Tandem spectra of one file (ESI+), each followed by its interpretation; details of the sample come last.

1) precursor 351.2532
351.2524 (100) C21H35O4+ (precursor)
259.2059 (65) C18H27O+ loss of C3H8O3
105.0695 (39) C8H9+
119.0852 (36) C9H11+
161.1324 (35) C12H17+ loss of C9H18O4
93.0693 (33) C7H9+
133.1008 (31) C10H13+
91.0536 (30) C7H7+
147.1167 (29) C11H15+
241.1953 (24) C18H25+ loss of C3H10O4
121.1007 (24) C9H13+
175.1476 (23) C13H19+ loss of C8H16O4
107.0850 (23) C8H11+
81.0694 (21) C6H9+
135.1164 (18) C10H15+
159.1170 (16) C12H15+ loss of C9H20O4
171.1165 (14) C13H15+ loss of C8H20O4
149.1325 (11) C11H17+
The ion is C21H35O4+. RT = 11.8 min

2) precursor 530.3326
351.2531 (100) C21H35O4+ loss of C6H13NO5
259.2058 (80) C18H27O+
241.1951 (43) C18H25+
161.1325 (36) C12H17+
175.1482 (30) C13H19+
119.0851 (24) C9H11+
147.1171 (22) C11H15+
105.0698 (22) C8H9+
133.1009 (21) C10H13+
93.0693 (18) C7H9+
95.0853 (16) C7H11+
159.1165 (16) C12H15+
135.1165 (14) C10H15+
109.1006 (13) C8H13+
173.1328 (13) C13H17+
171.1172 (12) C13H15+
185.1328 (12) C14H17+
131.0851 (10) C10H11+
C27H48NO9+; most likely C27H44O9 as [M+NH4]+. No structure assigned. RT = 11.9 min

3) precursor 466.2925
325.2738 (100) C20H37O3+ loss of C2H8NO4P
466.2919 (62) C22H45NO7P+ (precursor)
448.2819 (26) C22H43NO6P+ loss of H2O
97.1007 (18) C7H13+
81.0694 (14) C6H9+
95.0853 (13) C7H11+
216.0636 (8)
135.1165 (6) C10H15+
109.1013 (6) C8H13+
155.0112 (6)
69.0692 (5) C5H9+
Lipid: LPE 17:1 (C22H44NO7P, [M+H]+). RT = 12.4 min

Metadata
Organism: Montastraea cavernosa
Acquired on: impact II
Preparation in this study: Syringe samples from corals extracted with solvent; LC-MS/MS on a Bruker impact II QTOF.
Health: apparently healthy
Material: coral syringe sample
Study: Broward County SCTLD Diseased, Recovered, Healthy Corals, Cultured Symbiodiniaceae
